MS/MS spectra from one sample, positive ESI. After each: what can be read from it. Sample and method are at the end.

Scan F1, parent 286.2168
HIGH [>40%]: 286.217 [C19H28NO+ (precursor)], 175.063, 172.077 [C11H10NO+], 159.069 | MID [10-40%]: 284.199, 188.070, 186.057, 185.080, 184.075, 173.080, 147.068, 146.060 [C9H8NO+] | LOW [<10%]: 202.090, 198.089, 189.077, 176.072, 168.082, 167.075, 160.074, 130.067, 129.057, 90.901
Interpretation: C19H28NO+; most likely C19H27NO as [M+H]+. No structure assigned. Observed at 411 s.
Chance of each structure for C19H27NO [M+H]+: 2-Decyl-1H-quinolin-4-one, CCCCCCCCCCc1cc(=O)c2ccccc2[nH]1: 44%; other: 56%

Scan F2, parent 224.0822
HIGH [>40%]: 179.061 [C12H7N2+ (loss of CH3NO)] | MID [10-40%]: 207.056 [C13H7N2O+ (loss of NH3)], 180.064, 170.060 [C11H8NO+ (loss of C2H2N2)], 153.046, 152.050 [C11H6N+ (loss of C2H4N2O)] | LOW [<10%]: 208.059, 196.085, 182.078, 181.075, 171.059, 154.049, 129.046 [C8H5N2+ (loss of C5H5NO)], 129.017, 128.051 [C9H6N+ (loss of C4H4N2O)], 108.053, 105.033, 99.026, 98.970, 95.047, 91.061, 51.894
Interpretation: [M+H]+ of C13H9N3O. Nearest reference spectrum phenazine-1-carboxamide, c12ccccc1nc1c(C(N)=O)cccc1n2; the fit is partial, so an isomer is as likely. Class: Organoheterocyclic compounds > Diazanaphthalenes. Observed at 263 s.

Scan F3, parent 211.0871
HIGH [>40%]: 168.069 | MID [10-40%]: 211.086 [C13H11N2O+ (precursor)], 196.063, 183.092 [C12H11N2+ (loss of CO)], 169.072 | LOW [<10%]: 200.058, 197.066, 193.078, 182.085, 181.076 [C12H9N2+ (loss of CH2O)], 172.062, 170.175, 170.074, 167.060 [C11H7N2+ (loss of C2H4O)], 144.067, 142.052, 141.057, 140.047, 139.056, 129.045, 117.059, 91.044
Interpretation: [M+H]+, C13H10N2O, Cn1c2cccc(=O)c-2nc2ccccc21, Pyocyanin [level 2] Alternative with the same formula: 2-Methoxyphenazine (COc1ccc2nc3ccccc3nc2c1). Class: Diazanaphthalenes. Observed at 18 s.

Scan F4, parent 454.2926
HIGH [>40%]: 313.273 [C19H37O3+] | MID [10-40%]: 417.271, 340.019, 330.185, 314.281, 313.308 [C20H41O2+], 313.206, 308.185, 283.279, 282.275, 240.227, 229.123 [C15H17O2+], 215.205, 212.088, 182.995, 169.150, 159.067, 143.127, 135.113, 104.108, 89.065, 83.049 [C5H7O+]
Interpretation: [M+H]+ of LPE 16:0, C21H44NO7P (rule-based lipid annotation). Observed at 403 s.

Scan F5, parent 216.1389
HIGH [>40%]: 159.069 | MID [10-40%]: 216.138 [C14H18NO+ (precursor)], 184.078, 172.076 [C11H10NO+ (loss of C3H8)], 162.055, 160.072, 130.065 [C9H8N+ (loss of C5H10O)], 120.046 | LOW [<10%]: 185.080, 183.060, 168.084, 161.041, 158.061 [C10H8NO+ (loss of C4H10)], 144.044 [C9H6NO+ (loss of C5H12)], 142.061, 133.051, 132.085, 131.071, 118.931, 118.065 [C8H8N+ (loss of C6H10O)], 97.992, 92.059
Interpretation: C14H18NO+; most likely C14H17NO as [M+H]+. No structure assigned. Observed at 269 s.
Chance of each structure for C14H17NO [M+H]+: Pseudane V, CCCCCc1cc(=O)c2ccccc2[nH]1: 22%; 2-isopentylquinoline-4-one, CC(C)CCc1cc(=O)c2ccccc2[nH]1: 5%; other: 73%

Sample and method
Species named by the depositors: Homo sapiens
Instrument: maXis
Preparation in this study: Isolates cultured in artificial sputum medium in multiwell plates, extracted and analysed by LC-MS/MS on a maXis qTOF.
Material: culture
Medium: artificial sputum medium
Project: CF Strains ASM Media
Keywords: Cystic Fibrosis, isolates, pathogen
